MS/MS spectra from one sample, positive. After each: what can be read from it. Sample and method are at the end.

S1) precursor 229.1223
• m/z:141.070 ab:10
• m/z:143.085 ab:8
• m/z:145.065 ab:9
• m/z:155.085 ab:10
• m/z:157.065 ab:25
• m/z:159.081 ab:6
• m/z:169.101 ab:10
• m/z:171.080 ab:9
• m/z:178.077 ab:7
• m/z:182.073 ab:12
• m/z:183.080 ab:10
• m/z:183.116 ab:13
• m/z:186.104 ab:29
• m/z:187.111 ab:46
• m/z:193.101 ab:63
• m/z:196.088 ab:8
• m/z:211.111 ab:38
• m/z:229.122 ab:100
Ion C15H17O2+, likely [M+H]+ of C15H16O2; structure open. Elutes at 3.9 min.
Peaks: 141.070 C11H9+ loss of C4H8O2; 143.085 C11H11+ loss of C4H6O2; 145.065 C10H9O+ loss of C5H8O; 155.085 C12H11+ loss of C3H6O2; 157.065 C11H9O+ loss of C4H8O; 159.081 C11H11O+ loss of C4H6O; 169.101 C13H13+ loss of C2H4O2; 171.080 C12H11O+ loss of C3H6O; 178.077 C14H10+•; 182.073 C13H10O+•; 183.080 C13H11O+ loss of C2H6O; 183.116 C14H15+ loss of CH2O2; 186.104 C13H14O+•; 187.111 C13H15O+ loss of C2H2O; 193.101 C15H13+ loss of 2 H2O; 196.088 C14H12O+•; 211.111 C15H15O+ loss of H2O; 229.122 C15H17O2+ precursor

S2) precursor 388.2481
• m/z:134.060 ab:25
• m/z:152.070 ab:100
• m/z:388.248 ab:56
Ion formula C23H34NO4+; adduct and structure open. Elutes at 3.9 min.
Peaks: 134.060 C8H8NO+; 152.070 C8H10NO2+; 388.248 C23H34NO4+ precursor

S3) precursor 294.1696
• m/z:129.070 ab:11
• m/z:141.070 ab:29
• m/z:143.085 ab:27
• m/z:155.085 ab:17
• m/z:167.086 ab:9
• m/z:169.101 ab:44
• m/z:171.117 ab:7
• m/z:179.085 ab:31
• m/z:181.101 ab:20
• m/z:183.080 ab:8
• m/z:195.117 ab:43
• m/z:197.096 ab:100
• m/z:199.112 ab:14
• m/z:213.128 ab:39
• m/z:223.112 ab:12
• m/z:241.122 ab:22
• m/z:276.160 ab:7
Ion formula C16H24NO4+; adduct and structure open. Elutes at 3.6 min.
Peaks: 129.070 C10H9+; 141.070 C11H9+; 143.085 C11H11+; 155.085 C12H11+; 167.086 C13H11+; 169.101 C13H13+; 171.117 C13H15+; 179.085 C14H11+; 181.101 C14H13+; 183.080 C13H11O+; 195.117 C15H15+ loss of CH9NO4; 197.096 C14H13O+ loss of C2H11NO3; 199.112 C14H15O+ loss of C2H9NO3; 213.128 C15H17O+ loss of CH7NO3; 223.112 C16H15O+ loss of H9NO3; 241.122 C16H17O2+ loss of 2 H2O + NH3; 276.160 C16H22NO3+ loss of H2O

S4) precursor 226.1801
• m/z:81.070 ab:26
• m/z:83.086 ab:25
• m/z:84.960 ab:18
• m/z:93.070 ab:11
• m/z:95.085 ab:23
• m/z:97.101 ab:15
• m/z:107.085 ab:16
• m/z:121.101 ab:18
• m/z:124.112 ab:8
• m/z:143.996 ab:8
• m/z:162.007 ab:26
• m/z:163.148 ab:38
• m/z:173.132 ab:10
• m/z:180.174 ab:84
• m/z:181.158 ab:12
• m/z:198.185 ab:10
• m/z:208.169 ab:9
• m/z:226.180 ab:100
Ion formula C13H24NO2+; adduct and structure open. Elutes at 3.7 min.
Peaks: 81.070 C6H9+; 83.086 C6H11+; 93.070 C7H9+; 95.085 C7H11+; 97.101 C7H13+; 107.085 C8H11+; 121.101 C9H13+; 124.112 C8H14N+; 163.148 C12H19+ loss of CH5NO2; 173.132 C13H17+ loss of 2 H2O + NH3; 180.174 C12H22N+ loss of CH2O2; 181.158 C12H21O+ loss of CH3NO; 198.185 C12H24NO+ loss of CO; 208.169 C13H22NO+ loss of H2O; 226.180 C13H24NO2+ precursor
Possible structures (probability): 0.07 13-amino-13-oxotridecanoic acid, NC(=O)CCCCCCCCCCCC(=O)O as [M+H-H2O]+ (in silico); 0.04 12-cyanododecanoic acid, N#CCCCCCCCCCCCC(=O)O as [M+H]+; 0.89 none of these

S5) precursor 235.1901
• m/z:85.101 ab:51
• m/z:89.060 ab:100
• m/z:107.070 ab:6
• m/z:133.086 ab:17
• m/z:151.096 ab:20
Ion C12H27O4+, likely [M+H]+ of C12H26O4; structure open. Class: Organooxygen compounds. Elutes at 3.8 min.
Peaks: 85.101 C6H13+; 89.060 C4H9O2+; 107.070 C4H11O3+; 133.086 C6H13O3+; 151.096 C6H15O4+ loss of C6H12
Possible structures for C12H26O4 [M+H]+ (probability): 0.55 2-[2-(2-hexoxyethoxy)ethoxy]ethanol, CCCCCCOCCOCCOCCO; 0.11 2-[2-[2-(4-methylpentoxy)ethoxy]ethoxy]ethanol, CC(C)CCCOCCOCCOCCO; 0.03 CCC(C)CCOCCOCCOCCO (in silico); 0.31 none of these

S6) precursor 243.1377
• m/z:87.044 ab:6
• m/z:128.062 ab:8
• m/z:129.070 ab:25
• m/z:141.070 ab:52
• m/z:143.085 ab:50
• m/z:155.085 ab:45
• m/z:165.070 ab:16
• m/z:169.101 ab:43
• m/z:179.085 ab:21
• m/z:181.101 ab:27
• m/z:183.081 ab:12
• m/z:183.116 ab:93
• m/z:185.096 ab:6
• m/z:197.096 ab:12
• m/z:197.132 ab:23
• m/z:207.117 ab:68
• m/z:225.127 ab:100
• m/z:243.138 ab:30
Ion formula C16H19O2+; adduct and structure open. Elutes at 4.0 min.
Peaks: 87.044 C4H7O2+; 129.070 C10H9+; 141.070 C11H9+; 143.085 C11H11+; 155.085 C12H11+ loss of C4H8O2; 165.070 C13H9+ loss of C3H10O2; 169.101 C13H13+ loss of C3H6O2; 179.085 C14H11+ loss of C2H8O2; 181.101 C14H13+ loss of C2H6O2; 183.081 C13H11O+ loss of C3H8O; 183.116 C14H15+ loss of C2H4O2; 185.096 C13H13O+ loss of C3H6O; 197.096 C14H13O+ loss of C2H6O; 197.132 C15H17+ loss of CH2O2; 207.117 C16H15+ loss of 2 H2O; 225.127 C16H17O+ loss of H2O; 243.138 C16H19O2+ precursor

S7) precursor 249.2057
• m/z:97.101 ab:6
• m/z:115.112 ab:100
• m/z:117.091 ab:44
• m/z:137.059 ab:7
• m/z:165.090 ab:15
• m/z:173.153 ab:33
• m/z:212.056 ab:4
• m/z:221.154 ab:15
Ion C13H29O4+, likely [M+H]+ of C13H28O4; structure open. Class: Organooxygen compounds. Elutes at 4.0 min.
Peaks: 97.101 C7H13+; 115.112 C7H15O+; 117.091 C6H13O2+; 173.153 C10H21O2+ loss of C3H8O2
Possible structures for C13H28O4 [M+H]+ (probability): 0.30 Tri(propylene glycol) butyl ether, CCCCOCC(C)OCC(C)OCC(C)O; 0.08 2-[2-(2-butoxypropoxy)propoxy]propan-1-ol, CCCCOC(C)COC(C)COC(C)CO; 0.04 1-[1-(2-butoxypropoxy)propan-2-yloxy]propan-2-ol, CCCCOC(C)COCC(C)OCC(C)O; 0.58 none of these

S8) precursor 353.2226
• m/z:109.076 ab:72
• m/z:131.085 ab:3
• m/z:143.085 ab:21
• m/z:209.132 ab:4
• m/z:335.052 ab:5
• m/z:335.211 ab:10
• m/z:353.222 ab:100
Ion formula C22H29N2O2+; adduct and structure open. Elutes at 3.8 min.
Peaks: 109.076 C6H9N2+; 131.085 C10H11+; 143.085 C11H11+; 209.132 C16H17+; 335.211 C22H27N2O+ loss of H2O; 353.222 C22H29N2O2+ precursor

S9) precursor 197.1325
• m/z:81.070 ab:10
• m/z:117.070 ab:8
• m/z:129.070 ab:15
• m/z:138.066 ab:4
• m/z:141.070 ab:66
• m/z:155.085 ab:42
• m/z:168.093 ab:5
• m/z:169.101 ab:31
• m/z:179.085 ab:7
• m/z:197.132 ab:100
Ion formula C15H17+; adduct and structure open. Elutes at 3.8 min.
Peaks: 81.070 C6H9+; 117.070 C9H9+ loss of C6H8; 129.070 C10H9+ loss of C5H8; 141.070 C11H9+ loss of C4H8; 155.085 C12H11+ loss of C3H6; 169.101 C13H13+ loss of C2H4; 197.132 C15H17+ precursor

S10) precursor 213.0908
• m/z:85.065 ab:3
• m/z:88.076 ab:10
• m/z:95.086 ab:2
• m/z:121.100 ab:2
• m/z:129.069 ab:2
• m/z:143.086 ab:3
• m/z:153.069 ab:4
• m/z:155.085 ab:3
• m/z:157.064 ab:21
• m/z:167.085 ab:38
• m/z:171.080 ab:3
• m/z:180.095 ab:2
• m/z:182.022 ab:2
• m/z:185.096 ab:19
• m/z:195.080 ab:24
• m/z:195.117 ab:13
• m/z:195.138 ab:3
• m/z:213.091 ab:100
Ion formula C14H13O2+; adduct and structure open. Elutes at 3.9 min.
Peaks: 129.069 C10H9+ loss of C4H4O2; 153.069 C12H9+ loss of C2H4O2; 155.085 C12H11+ loss of C2H2O2; 157.064 C11H9O+ loss of C3H4O; 167.085 C13H11+ loss of CH2O2; 171.080 C12H11O+ loss of C2H2O; 185.096 C13H13O+ loss of CO; 195.080 C14H11O+ loss of H2O; 213.091 C14H13O2+ precursor

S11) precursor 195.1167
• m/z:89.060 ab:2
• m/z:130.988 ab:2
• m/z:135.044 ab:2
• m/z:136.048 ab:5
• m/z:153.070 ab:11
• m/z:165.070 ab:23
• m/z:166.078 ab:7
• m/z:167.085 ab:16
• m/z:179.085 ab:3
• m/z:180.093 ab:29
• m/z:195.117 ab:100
Ion formula C15H15+; adduct and structure open. Elutes at 3.9 min.
Peaks: 153.070 C12H9+ loss of C3H6; 165.070 C13H9+ loss of C2H6; 166.078 C13H10+•; 167.085 C13H11+ loss of C2H4; 179.085 C14H11+ loss of CH4; 180.093 C14H12+•; 195.117 C15H15+ precursor

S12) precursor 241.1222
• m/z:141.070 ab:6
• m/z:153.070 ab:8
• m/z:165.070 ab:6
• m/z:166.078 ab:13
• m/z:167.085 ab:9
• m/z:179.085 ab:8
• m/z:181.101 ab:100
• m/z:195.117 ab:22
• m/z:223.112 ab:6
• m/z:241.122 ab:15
Ion formula C16H17O2+; adduct and structure open. Elutes at 3.9 min.
Peaks: 141.070 C11H9+; 153.070 C12H9+ loss of C4H8O2; 165.070 C13H9+ loss of C3H8O2; 166.078 C13H10+•; 167.085 C13H11+ loss of C3H6O2; 179.085 C14H11+ loss of C2H6O2; 181.101 C14H13+ loss of C2H4O2; 195.117 C15H15+ loss of CH2O2; 223.112 C16H15O+ loss of H2O; 241.122 C16H17O2+ precursor

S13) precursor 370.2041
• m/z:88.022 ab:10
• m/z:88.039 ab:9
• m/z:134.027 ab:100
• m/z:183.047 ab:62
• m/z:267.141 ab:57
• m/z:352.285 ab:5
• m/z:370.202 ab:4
Ion C19H32NO4S+, likely [M+H]+ of C19H31NO4S; structure open. Class: Carboxylic acids and derivatives. Elutes at 3.9 min.
Peaks: 88.022 C3H6NS+; 88.039 C3H6NO2+; 134.027 C4H8NO2S+; 183.047 C9H11O2S+; 267.141 C15H23O2S+; 370.202 C19H32NO4S+ precursor

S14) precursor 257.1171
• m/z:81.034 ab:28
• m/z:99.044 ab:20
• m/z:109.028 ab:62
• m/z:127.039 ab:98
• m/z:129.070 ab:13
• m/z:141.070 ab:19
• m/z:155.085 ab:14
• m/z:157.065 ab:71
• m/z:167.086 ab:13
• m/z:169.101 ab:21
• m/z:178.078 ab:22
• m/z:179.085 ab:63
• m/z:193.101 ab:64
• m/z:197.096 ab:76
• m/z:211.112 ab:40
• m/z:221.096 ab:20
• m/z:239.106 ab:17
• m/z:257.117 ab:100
Ion formula C16H17O3+; adduct and structure open. Elutes at 3.8 min.
Peaks: 81.034 C5H5O+; 99.044 C5H7O2+; 109.028 C6H5O2+; 127.039 C6H7O3+; 129.070 C10H9+; 141.070 C11H9+; 155.085 C12H11+; 157.065 C11H9O+; 167.086 C13H11+ loss of C3H6O3; 169.101 C13H13+ loss of C3H4O3; 178.078 C14H10+•; 179.085 C14H11+ loss of C2H6O3; 193.101 C15H13+ loss of CH2O2 + H2O; 197.096 C14H13O+ loss of C2H4O2; 211.112 C15H15O+ loss of CH2O2; 221.096 C16H13O+ loss of 2 H2O; 239.106 C16H15O2+ loss of H2O; 257.117 C16H17O3+ precursor

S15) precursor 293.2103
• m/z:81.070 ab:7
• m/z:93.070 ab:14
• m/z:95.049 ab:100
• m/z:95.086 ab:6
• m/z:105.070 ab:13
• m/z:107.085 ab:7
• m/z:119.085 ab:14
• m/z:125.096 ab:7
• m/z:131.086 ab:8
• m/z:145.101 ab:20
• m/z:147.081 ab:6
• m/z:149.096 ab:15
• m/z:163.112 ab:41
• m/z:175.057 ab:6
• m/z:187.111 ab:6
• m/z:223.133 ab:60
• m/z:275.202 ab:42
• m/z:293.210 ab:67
Ion formula C18H29O3+; adduct and structure open. Elutes at 3.9 min.
Peaks: 81.070 C6H9+; 93.070 C7H9+; 95.049 C6H7O+; 95.086 C7H11+; 105.070 C8H9+; 107.085 C8H11+; 119.085 C9H11+; 125.096 C8H13O+; 131.086 C10H11+; 145.101 C11H13+; 147.081 C10H11O+; 149.096 C10H13O+; 163.112 C11H15O+; 223.133 C13H19O3+ loss of C5H10; 275.202 C18H27O2+ loss of H2O; 293.210 C18H29O3+ precursor

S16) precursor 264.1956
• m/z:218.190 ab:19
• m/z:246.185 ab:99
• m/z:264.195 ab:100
Ion C16H26NO2+, likely [M+H]+ of C16H25NO2; structure open. Elutes at 3.7 min.
Peaks: 218.190 C15H24N+ loss of CH2O2; 246.185 C16H24NO+ loss of H2O; 264.195 C16H26NO2+ precursor

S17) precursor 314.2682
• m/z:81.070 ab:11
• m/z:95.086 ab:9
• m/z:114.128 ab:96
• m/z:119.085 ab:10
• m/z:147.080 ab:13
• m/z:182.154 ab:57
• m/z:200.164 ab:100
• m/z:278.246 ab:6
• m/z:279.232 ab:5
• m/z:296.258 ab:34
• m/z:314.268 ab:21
Ion formula C18H36NO3+; adduct and structure open. Elutes at 3.9 min.
Peaks: 81.070 C6H9+; 95.086 C7H11+; 114.128 C7H16N+; 119.085 C9H11+; 147.080 C10H11O+; 182.154 C11H20NO+; 200.164 C11H22NO2+; 279.232 C18H31O2+ loss of H2O + NH3; 296.258 C18H34NO2+ loss of H2O; 314.268 C18H36NO3+ precursor

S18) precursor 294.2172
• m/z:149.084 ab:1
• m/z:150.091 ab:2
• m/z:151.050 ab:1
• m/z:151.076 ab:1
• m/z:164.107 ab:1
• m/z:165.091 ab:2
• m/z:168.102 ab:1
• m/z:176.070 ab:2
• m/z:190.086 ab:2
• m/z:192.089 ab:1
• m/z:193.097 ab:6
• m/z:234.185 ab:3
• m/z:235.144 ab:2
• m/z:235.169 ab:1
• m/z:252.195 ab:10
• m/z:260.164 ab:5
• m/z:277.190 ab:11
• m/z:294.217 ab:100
Ion C16H28N3O2+, likely [M+H]+ of C16H27N3O2; structure open. Elutes at 3.7 min.
Peaks: 150.091 C9H12NO+; 151.050 C7H7N2O2+; 151.076 C9H11O2+; 164.107 C10H14NO+; 165.091 C10H13O2+; 168.102 C9H14NO2+; 193.097 C10H13N2O2+; 234.185 C15H24NO+ loss of CH4N2O; 235.144 C13H19N2O2+ loss of C3H9N; 235.169 C15H23O2+ loss of CH5N3; 252.195 C15H26NO2+ loss of CH2N2; 277.190 C16H25N2O2+ loss of NH3; 294.217 C16H28N3O2+ precursor

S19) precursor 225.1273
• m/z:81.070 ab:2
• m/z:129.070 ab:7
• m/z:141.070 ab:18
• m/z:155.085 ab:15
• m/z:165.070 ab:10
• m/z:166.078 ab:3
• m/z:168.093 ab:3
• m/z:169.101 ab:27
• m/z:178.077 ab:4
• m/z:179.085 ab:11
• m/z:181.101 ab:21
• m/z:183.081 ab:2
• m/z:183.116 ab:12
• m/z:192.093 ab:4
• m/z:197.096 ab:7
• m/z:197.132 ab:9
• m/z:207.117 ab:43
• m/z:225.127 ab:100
Ion formula C16H17O+; adduct and structure open. Elutes at 4.0 min.
Peaks: 81.070 C6H9+; 129.070 C10H9+ loss of C6H8O; 141.070 C11H9+ loss of C5H8O; 155.085 C12H11+ loss of C4H6O; 165.070 C13H9+ loss of C3H8O; 169.101 C13H13+ loss of C3H4O; 179.085 C14H11+ loss of C2H6O; 181.101 C14H13+ loss of C2H4O; 183.081 C13H11O+ loss of C3H6; 183.116 C14H15+ loss of C2H2O; 197.096 C14H13O+ loss of C2H4; 197.132 C15H17+ loss of CO; 207.117 C16H15+ loss of H2O; 225.127 C16H17O+ precursor

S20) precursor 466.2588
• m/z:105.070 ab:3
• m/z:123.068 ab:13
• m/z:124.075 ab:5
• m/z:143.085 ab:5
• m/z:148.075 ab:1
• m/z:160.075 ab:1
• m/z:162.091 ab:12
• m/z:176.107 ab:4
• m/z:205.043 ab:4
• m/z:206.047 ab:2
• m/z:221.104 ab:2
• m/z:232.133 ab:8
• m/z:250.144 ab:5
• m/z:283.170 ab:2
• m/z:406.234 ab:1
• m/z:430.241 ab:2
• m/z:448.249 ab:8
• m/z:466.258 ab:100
Ion formula C28H36NO5+; adduct and structure open. Elutes at 4.0 min.
Peaks: 105.070 C8H9+; 123.068 C7H9NO+•; 124.075 C7H10NO+; 143.085 C11H11+; 148.075 C9H10NO+; 160.075 C10H10NO+; 162.091 C10H12NO+; 176.107 C11H14NO+; 221.104 C12H15NO3+•; 232.133 C14H18NO2+; 250.144 C14H20NO3+; 283.170 C19H23O2+; 448.249 C28H34NO4+ loss of H2O; 466.258 C28H36NO5+ precursor

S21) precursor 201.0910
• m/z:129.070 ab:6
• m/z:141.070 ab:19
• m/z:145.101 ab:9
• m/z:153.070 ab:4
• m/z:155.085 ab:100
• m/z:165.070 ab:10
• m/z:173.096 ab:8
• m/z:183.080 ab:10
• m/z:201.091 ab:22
Ion formula C13H13O2+; adduct and structure open. Elutes at 3.8 min.
Peaks: 129.070 C10H9+ loss of C3H4O2; 141.070 C11H9+ loss of C2H4O2; 145.101 C11H13+ loss of C2O2; 153.070 C12H9+ loss of CH4O2; 155.085 C12H11+ loss of CH2O2; 165.070 C13H9+ loss of 2 H2O; 173.096 C12H13O+ loss of CO; 183.080 C13H11O+ loss of H2O; 201.091 C13H13O2+ precursor

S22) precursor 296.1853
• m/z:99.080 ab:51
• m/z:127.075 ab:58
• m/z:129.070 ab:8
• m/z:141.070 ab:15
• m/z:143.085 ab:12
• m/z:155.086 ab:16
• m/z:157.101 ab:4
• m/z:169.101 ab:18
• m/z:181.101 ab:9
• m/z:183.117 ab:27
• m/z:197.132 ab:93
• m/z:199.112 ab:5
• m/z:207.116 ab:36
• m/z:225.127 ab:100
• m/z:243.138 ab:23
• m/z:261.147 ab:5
Ion formula C16H26NO4+; adduct and structure open. Elutes at 3.9 min.
Peaks: 99.080 C6H11O+; 127.075 C7H11O2+; 129.070 C10H9+; 141.070 C11H9+; 143.085 C11H11+; 155.086 C12H11+; 157.101 C12H13+; 169.101 C13H13+; 181.101 C14H13+; 183.117 C14H15+; 197.132 C15H17+ loss of CH9NO4; 199.112 C14H15O+ loss of C2H11NO3; 207.116 C16H15+ loss of H11NO4; 225.127 C16H17O+ loss of H9NO3; 243.138 C16H19O2+ loss of 2 H2O + NH3; 261.147 C16H21O3+ loss of H2O + NH3

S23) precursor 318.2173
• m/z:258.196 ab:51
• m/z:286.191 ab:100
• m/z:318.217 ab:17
Ion C18H28N3O2+, likely [M+H]+ of C18H27N3O2; structure open. Elutes at 3.9 min.
Peaks: 258.196 C16H24N3+ loss of C2H4O2; 286.191 C17H24N3O+ loss of CH4O; 318.217 C18H28N3O2+ precursor

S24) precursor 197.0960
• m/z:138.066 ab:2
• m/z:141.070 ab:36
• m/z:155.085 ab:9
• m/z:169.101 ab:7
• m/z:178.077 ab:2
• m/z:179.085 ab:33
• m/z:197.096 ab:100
Ion formula C14H13O+; adduct and structure open. Elutes at 3.6 min.
Peaks: 141.070 C11H9+ loss of C3H4O; 155.085 C12H11+ loss of C2H2O; 169.101 C13H13+ loss of CO; 179.085 C14H11+ loss of H2O; 197.096 C14H13O+ precursor

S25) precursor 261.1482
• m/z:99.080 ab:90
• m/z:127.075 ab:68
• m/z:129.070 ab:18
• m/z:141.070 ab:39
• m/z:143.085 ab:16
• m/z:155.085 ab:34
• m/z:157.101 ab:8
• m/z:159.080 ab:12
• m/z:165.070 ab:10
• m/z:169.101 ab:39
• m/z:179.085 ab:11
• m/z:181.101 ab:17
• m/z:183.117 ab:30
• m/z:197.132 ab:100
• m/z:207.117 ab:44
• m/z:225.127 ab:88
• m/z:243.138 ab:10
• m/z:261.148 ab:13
Ion formula C16H21O3+; adduct and structure open. Elutes at 3.9 min.
Peaks: 99.080 C6H11O+; 127.075 C7H11O2+; 129.070 C10H9+; 141.070 C11H9+; 143.085 C11H11+; 155.085 C12H11+; 157.101 C12H13+; 159.080 C11H11O+; 165.070 C13H9+ loss of C3H12O3; 169.101 C13H13+ loss of C3H8O3; 179.085 C14H11+ loss of C2H10O3; 181.101 C14H13+ loss of C2H8O3; 183.117 C14H15+ loss of C2H6O3; 197.132 C15H17+ loss of CH2O2 + H2O; 207.117 C16H15+ loss of 3 H2O; 225.127 C16H17O+ loss of 2 H2O; 243.138 C16H19O2+ loss of H2O; 261.148 C16H21O3+ precursor

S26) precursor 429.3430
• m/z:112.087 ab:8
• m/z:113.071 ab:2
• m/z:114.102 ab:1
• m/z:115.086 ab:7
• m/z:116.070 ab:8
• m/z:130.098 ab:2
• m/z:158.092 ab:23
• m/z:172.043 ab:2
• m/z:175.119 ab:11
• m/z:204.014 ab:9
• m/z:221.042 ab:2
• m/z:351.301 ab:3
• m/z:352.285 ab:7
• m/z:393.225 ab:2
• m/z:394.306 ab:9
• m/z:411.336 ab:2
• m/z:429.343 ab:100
Ion C22H45N4O4+, likely [M+H]+ of C22H44N4O4; structure open. Class: Carboxylic acids and derivatives. Elutes at 4.0 min.
Peaks: 112.087 C5H10N3+; 113.071 C5H9N2O+; 114.102 C5H12N3+; 115.086 C5H11N2O+; 116.070 C5H10NO2+; 130.098 C5H12N3O+; 158.092 C6H12N3O2+; 175.119 C6H15N4O2+; 351.301 C21H39N2O2+ loss of CH6N2O2; 352.285 C21H38NO3+ loss of CH7N3O; 394.306 C22H40N3O3+ loss of H2O + NH3; 429.343 C22H45N4O4+ precursor
Possible structures for C22H44N4O4 [M+H]+ (probability): 0.12 3-hydroxyhexadecanoyl arginine, CCCCCCCCCCCCCC(O)CC(=O)NC(CCCNC(=N)N)C(=O)O (in silico); 0.88 none of these

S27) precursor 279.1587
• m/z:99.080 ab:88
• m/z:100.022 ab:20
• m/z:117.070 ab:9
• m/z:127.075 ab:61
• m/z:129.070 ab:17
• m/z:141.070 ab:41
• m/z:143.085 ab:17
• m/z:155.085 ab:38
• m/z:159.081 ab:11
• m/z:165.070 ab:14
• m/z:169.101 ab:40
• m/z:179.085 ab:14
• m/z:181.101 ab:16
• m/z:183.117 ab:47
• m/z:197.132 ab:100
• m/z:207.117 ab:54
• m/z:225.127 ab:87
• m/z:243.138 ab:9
Ion C16H23O4+, likely [M+H]+ of C16H22O4; structure open. Elutes at 3.9 min.
Peaks: 99.080 C6H11O+; 117.070 C9H9+; 127.075 C7H11O2+; 129.070 C10H9+; 141.070 C11H9+; 143.085 C11H11+; 159.081 C11H11O+; 165.070 C13H9+; 169.101 C13H13+; 179.085 C14H11+; 181.101 C14H13+ loss of C2H10O4; 183.117 C14H15+ loss of C2H8O4; 197.132 C15H17+ loss of CH6O4; 207.117 C16H15+ loss of H8O4; 225.127 C16H17O+ loss of 3 H2O; 243.138 C16H19O2+ loss of 2 H2O

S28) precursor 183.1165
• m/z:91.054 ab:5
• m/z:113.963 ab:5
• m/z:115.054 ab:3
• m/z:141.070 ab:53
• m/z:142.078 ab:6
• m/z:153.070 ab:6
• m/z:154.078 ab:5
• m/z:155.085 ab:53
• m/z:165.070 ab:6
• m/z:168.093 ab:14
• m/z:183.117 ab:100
Ion formula C14H15+; adduct and structure open. Elutes at 4.0 min.
Peaks: 91.054 C7H7+ loss of C7H8; 115.054 C9H7+ loss of C5H8; 141.070 C11H9+ loss of C3H6; 142.078 C11H10+•; 153.070 C12H9+ loss of C2H6; 155.085 C12H11+ loss of C2H4; 168.093 C13H12+•; 183.117 C14H15+ precursor

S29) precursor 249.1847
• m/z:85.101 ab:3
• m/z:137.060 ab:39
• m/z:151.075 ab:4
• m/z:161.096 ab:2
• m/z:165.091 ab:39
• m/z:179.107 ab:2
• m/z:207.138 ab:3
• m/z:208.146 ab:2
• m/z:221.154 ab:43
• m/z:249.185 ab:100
Ion formula C16H25O2+; adduct and structure open. Elutes at 3.7 min.
Peaks: 85.101 C6H13+; 137.060 C8H9O2+; 151.075 C9H11O2+ loss of C7H14; 161.096 C11H13O+ loss of C5H12O; 165.091 C10H13O2+ loss of C6H12; 179.107 C11H15O2+ loss of C5H10; 207.138 C13H19O2+ loss of C3H6; 221.154 C14H21O2+ loss of C2H4; 249.185 C16H25O2+ precursor

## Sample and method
Organism: Pseudomonas
Instrument: Q Exactive
Fraction: 11
Project: Fractions Pseudomonas
Keywords: Bioactivity guided fractionation
MassIVE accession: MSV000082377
